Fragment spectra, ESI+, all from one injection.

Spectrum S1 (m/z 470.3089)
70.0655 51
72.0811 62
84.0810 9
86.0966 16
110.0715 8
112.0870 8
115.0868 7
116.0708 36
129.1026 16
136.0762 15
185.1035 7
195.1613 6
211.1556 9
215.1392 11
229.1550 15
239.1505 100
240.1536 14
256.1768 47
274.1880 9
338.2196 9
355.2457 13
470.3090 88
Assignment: C21H40N7O5+; most likely C21H39N7O5 as [M+H]+. No structure assigned. Likely class: Polypeptides. It comes off at 1.9 min.
Chance of each structure for C21H39N7O5 [M+H]+: 15% CC(C)C(N)C(=O)NC(CCCNC(=N)N)C(=O)NC(C(=O)N1CCCC1C(=O)O)C(C)C (in silico); 85% something else
Fragment ions: 470.3090 C21H40N7O5+ precursor; 355.2457 C16H31N6O3+ loss of C5H9NO2; 338.2196 C16H28N5O3+ loss of C5H12N2O2; 274.1880 C11H24N5O3+ loss of C10H16N2O2; 256.1768 C11H22N5O2+; 239.1505 C11H19N4O2+; 229.1550 C11H21N2O3+; 215.1392 C10H19N2O3+; 211.1556 C10H19N4O+; 195.1613 C10H19N4+; 185.1035 C7H13N4O2+; 136.0762 C8H10NO+; 129.1026 C6H13N2O+; 116.0708 C5H10NO2+; 115.0868 C5H11N2O+; 112.0870 C5H10N3+; 110.0715 C5H8N3+; 86.0966 C5H12N+; 84.0810 C5H10N+; 72.0811 C4H10N+; 70.0655 C4H8N+

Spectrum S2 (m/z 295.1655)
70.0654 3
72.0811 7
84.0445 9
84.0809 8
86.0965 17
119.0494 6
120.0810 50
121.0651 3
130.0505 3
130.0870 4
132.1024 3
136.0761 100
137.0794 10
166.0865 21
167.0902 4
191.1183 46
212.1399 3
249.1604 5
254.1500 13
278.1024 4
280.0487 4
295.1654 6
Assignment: Tentative: H-Tyr-Leu-OH (C15H22N2O4, [M+H]+), CC(C)CC(NC(=O)C(N)Cc1ccc(O)cc1)C(=O)O, or a close isomer. It comes off at 1.7 min.
Fragment ions: 295.1654 C15H23N2O4+ precursor; 249.1604 C14H21N2O2+ loss of CH2O2; 166.0865 C9H12NO2+ loss of C6H11NO2; 136.0761 C8H10NO+ loss of C7H13NO3; 132.1024 C6H14NO2+ loss of C9H9NO2; 130.0870 C6H12NO2+ loss of C9H11NO2; 121.0651 C8H9O+ loss of C7H14N2O3; 120.0810 C8H10N+ loss of C7H13NO4; 119.0494 C8H7O+ loss of C7H16N2O3; 86.0965 C5H12N+; 84.0809 C5H10N+; 84.0445 C4H6NO+; 72.0811 C4H10N+; 70.0654 C4H8N+

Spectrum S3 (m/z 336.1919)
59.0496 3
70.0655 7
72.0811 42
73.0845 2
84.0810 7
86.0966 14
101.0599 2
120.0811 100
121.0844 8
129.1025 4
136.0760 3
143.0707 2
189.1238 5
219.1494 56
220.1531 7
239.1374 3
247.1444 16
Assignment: C17H26N3O4+; most likely C17H25N3O4 as [M+H]+. No structure assigned. It comes off at 1.9 min.
Chance of each structure for C17H25N3O4 [M+H]+: 45% Phe-Val-Ala, CC(NC(=O)C(NC(=O)C(N)Cc1ccccc1)C(C)C)C(=O)O; 8% Phe-Ala-Val, CC(NC(=O)C(N)Cc1ccccc1)C(=O)NC(C(=O)O)C(C)C; 47% something else
Fragment ions: 247.1444 C14H19N2O2+ loss of C3H7NO2; 219.1494 C13H19N2O+ loss of C4H7NO3; 189.1238 C8H17N2O3+ loss of C9H9NO; 120.0811 C8H10N+; 86.0966 C5H12N+; 84.0810 C5H10N+; 72.0811 C4H10N+; 70.0655 C4H8N+

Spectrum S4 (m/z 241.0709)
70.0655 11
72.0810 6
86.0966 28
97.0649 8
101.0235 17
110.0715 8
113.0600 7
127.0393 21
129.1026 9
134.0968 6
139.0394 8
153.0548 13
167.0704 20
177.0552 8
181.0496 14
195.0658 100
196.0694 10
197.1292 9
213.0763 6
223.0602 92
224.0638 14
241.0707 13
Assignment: Level 4: C11H12O6 | [M+H]+. It comes off at 1.9 min.
Fragment ions: 241.0707 C11H13O6+ precursor; 223.0602 C11H11O5+ loss of H2O; 213.0763 C10H13O5+ loss of CO; 195.0658 C10H11O4+ loss of CH2O2; 181.0496 C9H9O4+ loss of C2H4O2; 177.0552 C10H9O3+ loss of CH2O2 + H2O; 167.0704 C9H11O3+ loss of C2H2O3; 153.0548 C8H9O3+ loss of C3H4O3; 139.0394 C7H7O3+ loss of C4H6O3; 127.0393 C6H7O3+ loss of C5H6O3; 113.0600 C6H9O2+ loss of C5H4O4; 101.0235 C4H5O3+ loss of C7H8O3; 97.0649 C6H9O+ loss of C5H4O5

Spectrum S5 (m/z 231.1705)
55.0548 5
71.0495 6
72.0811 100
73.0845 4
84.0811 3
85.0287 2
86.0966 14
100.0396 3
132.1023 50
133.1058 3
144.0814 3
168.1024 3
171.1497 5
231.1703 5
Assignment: C11H23N2O3+; most likely C11H22N2O3 as [M+H]+. No structure assigned. It comes off at 2.0 min.
Chance of each structure for C11H22N2O3 [M+H]+: 8% Valylleucine, CC(C)CC(NC(=O)C(N)C(C)C)C(=O)O; 5% ValylIsoleucine, CCC(C)C(NC(=O)C(N)C(C)C)C(=O)O; 87% something else
Fragment ions: 231.1703 C11H23N2O3+ precursor; 171.1497 C9H19N2O+ loss of C2H4O2; 132.1023 C6H14NO2+ loss of C5H9NO; 86.0966 C5H12N+ loss of C6H11NO3; 72.0811 C4H10N+ loss of C7H13NO3; 71.0495 C4H7O+ loss of C7H16N2O2; 55.0548 C4H7+ loss of C7H16N2O3

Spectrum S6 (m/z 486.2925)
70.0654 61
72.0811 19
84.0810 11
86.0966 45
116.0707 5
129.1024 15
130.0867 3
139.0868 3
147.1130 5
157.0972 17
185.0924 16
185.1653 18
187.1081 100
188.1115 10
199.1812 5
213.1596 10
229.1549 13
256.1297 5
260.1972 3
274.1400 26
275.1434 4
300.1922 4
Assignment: C22H40N5O7+; most likely C22H39N5O7 as [M+H]+. No structure assigned. Likely class: Polypeptides. It comes off at 2.0 min.
Chance of each structure for C22H39N5O7 [M+H]+: 11% CC(C)CC(NC(=O)C(N)C(C)C)C(=O)NC(CO)C(=O)N1CCCC1C(=O)NC(C)C(=O)O; 3% CCC(C)C(NC(=O)C(N)C(C)C)C(=O)NC(CO)C(=O)N1CCCC1C(=O)NC(C)C(=O)O (in silico); 86% something else
Fragment ions: 300.1922 C14H26N3O4+ loss of C8H14N2O3; 274.1400 C11H20N3O5+; 256.1297 C11H18N3O4+; 229.1549 C11H21N2O3+; 213.1596 C11H21N2O2+; 199.1812 C11H23N2O+; 187.1081 C8H15N2O3+; 185.1653 C10H21N2O+; 185.0924 C8H13N2O3+; 157.0972 C7H13N2O2+; 147.1130 C6H15N2O2+; 129.1024 C6H13N2O+; 116.0707 C5H10NO2+; 86.0966 C5H12N+; 84.0810 C5H10N+; 72.0811 C4H10N+; 70.0654 C4H8N+

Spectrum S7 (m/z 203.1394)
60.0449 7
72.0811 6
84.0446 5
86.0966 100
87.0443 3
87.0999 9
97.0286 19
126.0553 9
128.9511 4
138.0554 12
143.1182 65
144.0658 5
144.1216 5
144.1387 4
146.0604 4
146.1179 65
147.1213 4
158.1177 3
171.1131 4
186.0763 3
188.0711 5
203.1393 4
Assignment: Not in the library, but it fragments like Gly-Ile (CCC(C)C(NC(=O)CN)C(=O)O) offset by +14.0157 = +CH2. 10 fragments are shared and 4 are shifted. So [M+H]+ of C9H18N2O3. Treat the relationship as a lead only. It comes off at 1.9 min.
Fragment ions: 203.1393 C9H19N2O3+ precursor; 171.1131 C8H15N2O2+ loss of CH4O; 158.1177 C8H16NO2+ loss of CH3NO; 146.1179 C7H16NO2+ loss of C2H3NO; 144.0658 C6H10NO3+ loss of C3H9N; 143.1182 C7H15N2O+ loss of C2H4O2; 126.0553 C6H8NO2+ loss of C3H11NO; 86.0966 C5H12N+ loss of C4H7NO3; 84.0446 C4H6NO+ loss of C5H13NO2; 72.0811 C4H10N+ loss of C5H9NO3; 60.0449 C2H6NO+ loss of C7H13NO2

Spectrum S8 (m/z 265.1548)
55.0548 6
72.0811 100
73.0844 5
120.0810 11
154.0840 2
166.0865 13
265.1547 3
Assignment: Valylphenylalanine, C14H20N2O3, [M+H]+, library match (level 2). SMILES CC(C)C(N)C(O)=NC(Cc1ccccc1)C(=O)O. Class: Carboxylic acids and derivatives. It comes off at 2.0 min.
Fragment ions: 265.1547 C14H21N2O3+ precursor; 166.0865 C9H12NO2+ loss of C5H9NO; 120.0810 C8H10N+ phenylalanine immonium; 72.0811 C4H10N+ loss of C10H11NO3; 55.0548 C4H7+

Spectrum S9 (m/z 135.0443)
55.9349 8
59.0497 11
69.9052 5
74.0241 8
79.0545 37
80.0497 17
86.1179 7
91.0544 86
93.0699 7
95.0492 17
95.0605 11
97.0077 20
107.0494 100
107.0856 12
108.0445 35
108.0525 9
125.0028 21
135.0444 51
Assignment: The ion is C8H7O2+. It comes off at 1.8 min.
Chance of each structure: 20% Phthalide, O=C1OCc2ccccc21 as [M+H]+; 13% Mandelic acid, O=C(O)C(O)c1ccccc1 as [M+H-H2O]+; 3% 4-(Hydroxymethyl)benzoic acid, O=C(O)c1ccc(CO)cc1 as [M+H-H2O]+; 64% something else
Fragment ions: 135.0444 C8H7O2+ precursor; 107.0494 C7H7O+ loss of CO; 91.0544 C7H7+ loss of CO2; 79.0545 C6H7+ loss of C2O2

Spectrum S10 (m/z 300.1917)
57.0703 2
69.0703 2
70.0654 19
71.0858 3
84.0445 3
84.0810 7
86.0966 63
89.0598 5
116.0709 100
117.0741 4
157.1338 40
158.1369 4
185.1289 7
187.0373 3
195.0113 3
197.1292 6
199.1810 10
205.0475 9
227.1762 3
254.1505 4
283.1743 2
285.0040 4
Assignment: C14H26N3O4+; most likely C14H25N3O4 as [M+H]+. No structure assigned. Likely class: Carboxylic acids and derivatives. It comes off at 1.7 min.
Chance of each structure for C14H25N3O4 [M+H]+: 11% Ala-Ile-Pro, CCC(C)C(NC(=O)C(C)N)C(=O)N1CCCC1C(=O)O; 9% Ala-Leu-Pro, CC(C)CC(NC(=O)C(C)N)C(=O)N1CCCC1C(=O)O; 80% something else
Fragment ions: 254.1505 C12H20N3O3+ loss of C2H6O; 199.1810 C11H23N2O+ loss of C3H3NO3; 197.1292 C10H17N2O2+ loss of C4H9NO2; 185.1289 C9H17N2O2+ loss of C5H9NO2; 157.1338 C8H17N2O+ loss of C6H9NO3; 116.0709 C5H10NO2+ loss of C9H16N2O2; 86.0966 C5H12N+; 84.0810 C5H10N+; 70.0654 C4H8N+

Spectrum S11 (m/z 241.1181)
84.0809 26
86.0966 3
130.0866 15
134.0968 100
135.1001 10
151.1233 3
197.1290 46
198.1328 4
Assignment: C11H17N2O4+; most likely C11H16N2O4 as [M+H]+. No structure assigned. It comes off at 1.6 min.
Chance of each structure for C11H16N2O4 [M+H]+: 12% NC(CCCCn1cccc1C(=O)O)C(=O)O (in silico); 88% something else
Fragment ions: 197.1290 C10H17N2O2+ loss of CO2; 134.0968 C9H12N+ loss of C2H5NO4; 130.0866 C6H12NO2+ loss of C5H5NO2; 84.0809 C5H10N+ loss of C6H7NO4

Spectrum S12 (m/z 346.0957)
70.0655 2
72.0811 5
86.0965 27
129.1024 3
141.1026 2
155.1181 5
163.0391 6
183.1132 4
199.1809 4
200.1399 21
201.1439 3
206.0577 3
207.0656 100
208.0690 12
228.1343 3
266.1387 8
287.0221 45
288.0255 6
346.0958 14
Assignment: The ion is C14H20NO7S+. It comes off at 1.9 min.
Chance of each structure for C14H20NO7S [M]+: 5% C[N+](C)(C)CCOC(=O)C=Cc1ccc(O)c(OS(=O)(=O)O)c1 (in silico); 5% C[N+](C)(C)CCOC(=O)C=Cc1ccc(OS(=O)(=O)O)c(O)c1 (in silico); 90% something else
Fragment ions: 346.0958 C14H20NO7S+ precursor; 287.0221 C11H11O7S+ loss of C3H9N; 266.1387 C14H20NO4+ loss of SO3; 207.0656 C11H11O4+ loss of C3H9NO3S; 163.0391 C9H7O3+ loss of C5H13NO4S; 86.0965 C5H12N+; 72.0811 C4H10N+

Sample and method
Organism or sample type: Homo sapiens
Mass spectrometer: Q Exactive
Preparation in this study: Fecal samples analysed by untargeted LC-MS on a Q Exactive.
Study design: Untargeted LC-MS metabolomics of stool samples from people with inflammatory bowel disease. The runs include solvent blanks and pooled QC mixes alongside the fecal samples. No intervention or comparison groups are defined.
Material: feces
Clinical group: inflammatory bowel disease
Title: IBD Stool Samples Metabolomics
